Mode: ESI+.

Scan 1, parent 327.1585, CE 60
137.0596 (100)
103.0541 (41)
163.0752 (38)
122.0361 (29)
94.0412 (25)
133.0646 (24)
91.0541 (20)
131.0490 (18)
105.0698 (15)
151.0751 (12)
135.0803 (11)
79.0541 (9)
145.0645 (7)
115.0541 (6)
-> Peaks explained: 163.0752 C10H11O2+, 137.0596 C8H9O2+, 103.0541 C8H7+. Ion formula C20H23O4+; adduct and structure open. RT 7.3 min.

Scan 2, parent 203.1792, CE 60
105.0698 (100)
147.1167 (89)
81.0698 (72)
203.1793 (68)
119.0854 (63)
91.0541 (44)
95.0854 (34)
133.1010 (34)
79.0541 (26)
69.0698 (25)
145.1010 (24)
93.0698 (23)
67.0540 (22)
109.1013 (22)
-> Fragments: 147.1167 C11H15+, 119.0854 C9H11+, 105.0698 C8H9+, 81.0698 C6H9+. Ion formula C15H23+; adduct and structure open. RT 8.2 min.

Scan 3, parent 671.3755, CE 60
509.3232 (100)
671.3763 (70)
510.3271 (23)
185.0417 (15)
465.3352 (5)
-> Fragment formulas: 509.3232 C30H46NaO5+, 185.0417 C6H10NaO5+. Likely formula C36H56O10 ([M+Na]+, ion C36H56NaO10+). Likely class: Prenol lipids. RT 8.2 min.

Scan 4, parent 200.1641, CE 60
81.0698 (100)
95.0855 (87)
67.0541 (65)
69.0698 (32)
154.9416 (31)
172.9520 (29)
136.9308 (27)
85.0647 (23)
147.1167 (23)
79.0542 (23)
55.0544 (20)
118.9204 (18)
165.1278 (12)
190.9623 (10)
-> Main product ions: 147.1167 C11H15+, 95.0855 C7H11+, 85.0647 C5H9O+, 81.0698 C6H9+, 69.0698 C5H9+, 67.0541 C5H7+. Ion formula C11H22NO2+; adduct and structure open. RT 7.8 min.

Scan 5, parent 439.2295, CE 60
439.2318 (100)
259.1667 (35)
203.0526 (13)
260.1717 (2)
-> Peaks explained: 259.1667 C15H24NaO2+, 203.0526 C6H12NaO6+. Likely formula C21H36O8 ([M+Na]+, ion C21H36NaO8+). RT 7.6 min.

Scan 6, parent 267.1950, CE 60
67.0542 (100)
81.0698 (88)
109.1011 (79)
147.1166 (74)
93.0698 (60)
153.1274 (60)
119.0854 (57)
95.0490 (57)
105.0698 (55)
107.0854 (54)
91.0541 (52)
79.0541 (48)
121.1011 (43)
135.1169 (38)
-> Peaks explained: 147.1166 C11H15+, 109.1011 C8H13+, 81.0698 C6H9+, 67.0542 C5H7+. Ion formula C16H27O3+; adduct and structure open. RT 7.6 min.

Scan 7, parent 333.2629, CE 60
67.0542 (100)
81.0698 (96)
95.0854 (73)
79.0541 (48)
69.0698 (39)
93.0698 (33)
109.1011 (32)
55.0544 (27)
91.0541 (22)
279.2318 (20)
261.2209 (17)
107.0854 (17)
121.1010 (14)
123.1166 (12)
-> Assigned ions: 95.0854 C7H11+, 81.0698 C6H9+, 67.0542 C5H7+. Likely formula C18H36O5 ([M+H]+, ion C18H37O5+). Likely class: Fatty Acyls. RT 8.2 min.
Candidates for C18H36O5 [M+H]+, with the chance of each: CCCCCC(O)C(O)CC(O)CCCCCCCCC(=O)O (in silico) (5%); 9,10,13-trihydroxystearic acid, CCCCCC(O)CCC(O)C(O)CCCCCCCC(=O)O (4%); 9,12,13-trihydroxyoctadecanoic acid, CCCCCC(O)C(O)CCC(O)CCCCCCCC(=O)O (in silico) (3%); something else (88%)

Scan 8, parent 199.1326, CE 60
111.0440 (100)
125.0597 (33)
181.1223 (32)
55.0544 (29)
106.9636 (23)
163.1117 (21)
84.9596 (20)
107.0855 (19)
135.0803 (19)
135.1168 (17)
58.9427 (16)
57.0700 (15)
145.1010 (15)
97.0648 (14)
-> Peaks explained: 181.1223 C11H17O2+, 125.0597 C7H9O2+, 111.0440 C6H7O2+, 55.0544 C4H7+. Ion formula C11H19O3+; adduct and structure open. RT 7.6 min.

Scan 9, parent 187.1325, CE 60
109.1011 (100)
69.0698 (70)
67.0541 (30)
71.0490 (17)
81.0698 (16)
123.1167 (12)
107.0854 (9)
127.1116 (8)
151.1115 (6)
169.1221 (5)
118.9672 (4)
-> Assigned ions: 109.1011 C8H13+, 69.0698 C5H9+, 67.0541 C5H7+. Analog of 6-[(2Z)-pent-2-en-1-yl]oxan-2-one (CCC=CCC1CCCC(=O)O1); mass difference +18.0106, +H2O. Ion formula C10H19O3+. Suggests water added: a hydrated form, or a less dehydrated ion of the same compound. Treat the relationship as a lead only. RT 7.3 min.

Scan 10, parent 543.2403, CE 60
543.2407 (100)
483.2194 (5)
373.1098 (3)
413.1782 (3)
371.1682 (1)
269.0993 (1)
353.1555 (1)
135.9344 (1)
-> Assigned ions: 483.2194 C22H36NaO10+, 373.1098 C14H22NaO10+. Likely formula C24H40O12 ([M+Na]+, ion C24H40NaO12+). RT 7.2 min.

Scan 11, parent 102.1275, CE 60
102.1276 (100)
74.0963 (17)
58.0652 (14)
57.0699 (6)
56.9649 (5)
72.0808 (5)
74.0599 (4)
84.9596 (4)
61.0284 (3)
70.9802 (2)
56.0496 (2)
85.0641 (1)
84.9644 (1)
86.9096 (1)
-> Main product ions: 74.0963 C4H12N+, 72.0808 C4H10N+, 58.0652 C3H8N+, 57.0699 C4H9+. Likely formula C6H15N ([M+H]+, ion C6H16N+). Likely class: Organonitrogen compounds. RT 7.8 min.
Candidates for C6H15N [M+H]+, with the chance of each: Triethylamine, CCN(CC)CC (43%); something else (57%)

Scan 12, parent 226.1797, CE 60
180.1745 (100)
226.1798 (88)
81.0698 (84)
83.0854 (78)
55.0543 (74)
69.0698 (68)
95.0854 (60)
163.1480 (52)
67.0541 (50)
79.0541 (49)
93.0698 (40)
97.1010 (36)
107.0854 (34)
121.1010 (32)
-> Fragments: 180.1745 C12H22N+, 95.0854 C7H11+, 83.0854 C6H11+, 81.0698 C6H9+, 69.0698 C5H9+, 55.0543 C4H7+. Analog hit: FA 13:1;O2 | [M+H-H2O]+ | delta -0.9840 | +HN -O. That gives C13H24NO2+. Likely change: O replaced by NH (such as acid to amide). Treat the relationship as a lead only. RT 7.9 min.

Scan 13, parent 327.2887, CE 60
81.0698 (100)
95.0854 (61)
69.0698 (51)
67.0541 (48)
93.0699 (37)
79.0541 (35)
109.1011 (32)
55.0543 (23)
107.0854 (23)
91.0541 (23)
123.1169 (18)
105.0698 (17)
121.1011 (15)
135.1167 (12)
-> Peaks explained: 95.0854 C7H11+, 81.0698 C6H9+, 69.0698 C5H9+. Ion formula C20H39O3+; adduct and structure open. RT 7.8 min.

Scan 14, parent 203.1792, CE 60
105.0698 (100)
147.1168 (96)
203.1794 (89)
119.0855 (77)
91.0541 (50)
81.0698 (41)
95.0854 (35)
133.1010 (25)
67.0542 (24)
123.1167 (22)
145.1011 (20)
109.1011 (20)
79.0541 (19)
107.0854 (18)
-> Main product ions: 147.1168 C11H15+, 119.0855 C9H11+, 105.0698 C8H9+. Ion formula C15H23+; adduct and structure open. RT 7.6 min.

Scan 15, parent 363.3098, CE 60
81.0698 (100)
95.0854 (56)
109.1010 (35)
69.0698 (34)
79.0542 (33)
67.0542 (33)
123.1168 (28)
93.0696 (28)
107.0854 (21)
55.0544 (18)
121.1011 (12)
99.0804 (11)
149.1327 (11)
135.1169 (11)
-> Fragment formulas: 95.0854 C7H11+, 81.0698 C6H9+. Likely formula C20H42O5 ([M+H]+, ion C20H43O5+). RT 7.7 min.

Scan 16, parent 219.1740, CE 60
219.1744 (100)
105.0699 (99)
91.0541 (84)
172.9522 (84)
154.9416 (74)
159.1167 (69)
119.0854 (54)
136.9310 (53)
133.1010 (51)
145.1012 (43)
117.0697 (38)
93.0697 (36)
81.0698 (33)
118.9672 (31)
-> Fragment formulas: 159.1167 C12H15+, 145.1012 C11H13+, 133.1010 C10H13+, 119.0854 C9H11+, 105.0699 C8H9+, 91.0541 C7H7+. Ion formula C15H23O+; adduct and structure open. RT 7.6 min.

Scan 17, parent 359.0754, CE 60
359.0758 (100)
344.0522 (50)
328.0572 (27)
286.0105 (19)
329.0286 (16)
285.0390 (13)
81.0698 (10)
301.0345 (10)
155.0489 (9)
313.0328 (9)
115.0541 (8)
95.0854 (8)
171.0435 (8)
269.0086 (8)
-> Likely formula C18H14O8 ([M+H]+, ion C18H15O8+). RT 7.9 min.
Candidates for C18H14O8 [M+H]+, with the chance of each: COc1cc2c(=O)oc3c(OC)c(OC)cc4c(=O)oc(c1OC)c2c34 (13%); something else (87%)

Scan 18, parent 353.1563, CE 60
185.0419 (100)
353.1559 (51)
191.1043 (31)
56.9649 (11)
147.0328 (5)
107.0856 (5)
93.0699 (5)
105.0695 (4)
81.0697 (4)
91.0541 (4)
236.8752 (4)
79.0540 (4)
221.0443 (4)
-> Fragments: 191.1043 C10H16NaO2+, 185.0419 C6H10NaO5+, 107.0856 C8H11+, 93.0699 C7H9+. Likely formula C16H26O7 ([M+Na]+, ion C16H26NaO7+). RT 7.5 min.

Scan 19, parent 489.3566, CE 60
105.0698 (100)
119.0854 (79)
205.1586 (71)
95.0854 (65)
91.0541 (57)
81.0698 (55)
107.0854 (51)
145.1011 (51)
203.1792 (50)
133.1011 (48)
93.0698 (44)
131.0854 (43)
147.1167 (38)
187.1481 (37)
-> Assigned ions: 205.1586 C14H21O+, 119.0854 C9H11+, 105.0698 C8H9+, 95.0854 C7H11+. Ion formula C30H49O5+; adduct and structure open. Likely class: Prenol lipids. RT 8.2 min.

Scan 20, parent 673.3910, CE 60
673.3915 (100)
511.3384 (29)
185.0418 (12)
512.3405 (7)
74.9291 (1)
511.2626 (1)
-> Fragments: 511.3384 C30H48NaO5+, 185.0418 C6H10NaO5+. Likely formula C36H58O10 ([M+Na]+, ion C36H58NaO10+). Likely class: Prenol lipids. RT 8.0 min.
Candidates for C36H58O10 [M+Na]+, with the chance of each: Pedunculoside, CC1CCC2(C(=O)OC3OC(CO)C(O)C(O)C3O)CCC3(C)C(=CCC4C5(C)CCC(O)C(C)(CO)C5CCC43C)C2C1(C)O (7%); CC1C(CO)CCC2(C(=O)OC3OC(CO)C(O)C(O)C3O)CCC3(C)C(=CCC4C5(C)CC(O)C(O)C(C)(C)C5CCC43C)C12 (4%); Rosamultin, CC1CCC2(C(=O)OC3OC(CO)C(O)C(O)C3O)CCC3(C)C(=CCC4C5(C)CC(O)C(O)C(C)(C)C5CCC43C)C2C1(C)O (3%); something else (86%)

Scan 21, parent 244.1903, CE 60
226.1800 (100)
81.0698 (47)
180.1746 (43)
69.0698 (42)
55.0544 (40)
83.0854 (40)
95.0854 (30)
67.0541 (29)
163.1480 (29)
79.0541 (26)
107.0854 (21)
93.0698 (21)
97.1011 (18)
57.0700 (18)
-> Main product ions: 226.1800 C13H24NO2+, 180.1746 C12H22N+, 83.0854 C6H11+, 81.0698 C6H9+, 69.0698 C5H9+, 55.0544 C4H7+. Likely formula C13H25NO3 ([M+H]+, ion C13H26NO3+). RT 7.9 min.
Candidates for C13H25NO3 [M+H]+, with the chance of each: 13-amino-13-oxotridecanoic acid, NC(=O)CCCCCCCCCCCC(=O)O (in silico) (21%); something else (79%)

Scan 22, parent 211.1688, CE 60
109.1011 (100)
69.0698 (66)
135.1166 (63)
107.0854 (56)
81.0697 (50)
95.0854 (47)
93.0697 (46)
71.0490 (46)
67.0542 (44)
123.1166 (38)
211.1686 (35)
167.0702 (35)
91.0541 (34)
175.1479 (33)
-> Fragments: 135.1166 C10H15+, 109.1011 C8H13+, 69.0698 C5H9+. Likely formula C13H22O2 ([M+H]+, ion C13H23O2+). RT 7.4 min.

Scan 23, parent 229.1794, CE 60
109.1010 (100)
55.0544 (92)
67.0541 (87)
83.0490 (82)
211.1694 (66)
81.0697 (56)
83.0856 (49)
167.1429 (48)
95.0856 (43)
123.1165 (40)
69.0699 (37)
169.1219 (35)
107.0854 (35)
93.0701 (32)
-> Fragments: 109.1010 C8H13+, 83.0490 C5H7O+, 67.0541 C5H7+, 55.0544 C4H7+. Ion formula C13H25O3+; adduct and structure open. RT 7.9 min.

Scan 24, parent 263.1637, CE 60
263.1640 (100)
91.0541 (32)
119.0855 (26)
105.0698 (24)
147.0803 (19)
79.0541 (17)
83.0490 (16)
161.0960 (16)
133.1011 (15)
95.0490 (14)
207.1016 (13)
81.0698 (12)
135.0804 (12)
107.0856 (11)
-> Fragments: 119.0855 C9H11+, 105.0698 C8H9+, 91.0541 C7H7+. Ion formula C16H23O3+; adduct and structure open. RT 7.7 min.

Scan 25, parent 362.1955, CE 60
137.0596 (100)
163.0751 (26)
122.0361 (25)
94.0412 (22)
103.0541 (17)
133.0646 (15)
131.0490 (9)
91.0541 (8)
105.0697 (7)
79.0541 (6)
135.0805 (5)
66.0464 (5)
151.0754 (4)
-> Ion formula C20H28NO5+; adduct and structure open. RT 7.3 min.

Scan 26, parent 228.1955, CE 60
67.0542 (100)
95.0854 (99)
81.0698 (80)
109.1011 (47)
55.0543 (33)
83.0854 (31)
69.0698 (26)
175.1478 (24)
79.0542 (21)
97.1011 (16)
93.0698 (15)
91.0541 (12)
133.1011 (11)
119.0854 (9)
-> Fragments: 95.0854 C7H11+, 67.0542 C5H7+. Ion formula C13H26NO2+; adduct and structure open. RT 7.9 min.

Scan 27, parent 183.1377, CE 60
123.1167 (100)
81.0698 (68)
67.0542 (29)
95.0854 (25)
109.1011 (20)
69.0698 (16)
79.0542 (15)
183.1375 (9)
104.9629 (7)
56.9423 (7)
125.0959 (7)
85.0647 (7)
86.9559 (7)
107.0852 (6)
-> Assigned ions: 123.1167 C9H15+, 109.1011 C8H13+, 95.0854 C7H11+, 81.0698 C6H9+, 69.0698 C5H9+, 67.0542 C5H7+. Ion formula C11H19O2+; adduct and structure open. RT 7.3 min.

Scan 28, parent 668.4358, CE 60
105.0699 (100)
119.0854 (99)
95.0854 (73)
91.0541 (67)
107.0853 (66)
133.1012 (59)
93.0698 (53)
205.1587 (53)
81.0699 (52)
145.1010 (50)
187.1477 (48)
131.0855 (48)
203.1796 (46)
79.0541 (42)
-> Main product ions: 119.0854 C9H11+, 105.0699 C8H9+, 95.0854 C7H11+. Likely formula C36H58O10 ([M+NH4]+, ion C36H62NO10+). Likely class: Prenol lipids. RT 8.2 min.
Candidates for C36H58O10 [M+NH4]+, with the chance of each: Pedunculoside, CC1CCC2(C(=O)OC3OC(CO)C(O)C(O)C3O)CCC3(C)C(=CCC4C5(C)CCC(O)C(C)(CO)C5CCC43C)C2C1(C)O (12%); something else (88%)

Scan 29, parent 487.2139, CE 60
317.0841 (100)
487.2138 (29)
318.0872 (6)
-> Likely formula C21H36O11 ([M+Na]+, ion C21H36NaO11+). RT 7.5 min.

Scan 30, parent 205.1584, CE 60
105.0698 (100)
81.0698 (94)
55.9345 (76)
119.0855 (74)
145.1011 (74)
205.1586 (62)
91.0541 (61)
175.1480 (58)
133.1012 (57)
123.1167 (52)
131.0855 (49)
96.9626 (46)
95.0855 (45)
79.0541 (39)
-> Ion formula C14H21O+; adduct and structure open. RT 8.2 min.

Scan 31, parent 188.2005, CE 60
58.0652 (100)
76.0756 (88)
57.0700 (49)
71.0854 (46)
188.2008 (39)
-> Peaks explained: 76.0756 C3H10NO+, 58.0652 C3H8N+. Likely formula C11H25NO ([M+H]+, ion C11H26NO+). Likely class: Organonitrogen compounds. RT 7.5 min.

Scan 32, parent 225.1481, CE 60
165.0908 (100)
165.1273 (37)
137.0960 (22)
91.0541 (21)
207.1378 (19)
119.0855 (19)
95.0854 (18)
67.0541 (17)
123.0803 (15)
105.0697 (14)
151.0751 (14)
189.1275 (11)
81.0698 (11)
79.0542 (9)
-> Assigned ions: 165.1273 C11H17O+, 165.0908 C10H13O2+, 137.0960 C9H13O+. Ion formula C13H21O3+; adduct and structure open. RT 7.5 min.

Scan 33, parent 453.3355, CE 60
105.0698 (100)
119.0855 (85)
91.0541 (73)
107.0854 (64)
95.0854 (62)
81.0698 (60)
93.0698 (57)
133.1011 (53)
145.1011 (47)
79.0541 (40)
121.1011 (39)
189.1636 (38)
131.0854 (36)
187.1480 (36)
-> Peaks explained: 119.0855 C9H11+, 105.0698 C8H9+. Ion formula C30H45O3+; adduct and structure open. RT 8.2 min.

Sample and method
Organism or sample type: Quercus ilex
Instrument: Thermo Q Exactive Orbitrap
Study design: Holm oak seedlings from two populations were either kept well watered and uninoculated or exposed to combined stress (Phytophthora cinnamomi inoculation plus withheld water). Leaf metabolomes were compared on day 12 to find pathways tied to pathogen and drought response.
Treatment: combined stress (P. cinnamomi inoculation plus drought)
Time: day 12
Method: positive mode
Material: leaf
Run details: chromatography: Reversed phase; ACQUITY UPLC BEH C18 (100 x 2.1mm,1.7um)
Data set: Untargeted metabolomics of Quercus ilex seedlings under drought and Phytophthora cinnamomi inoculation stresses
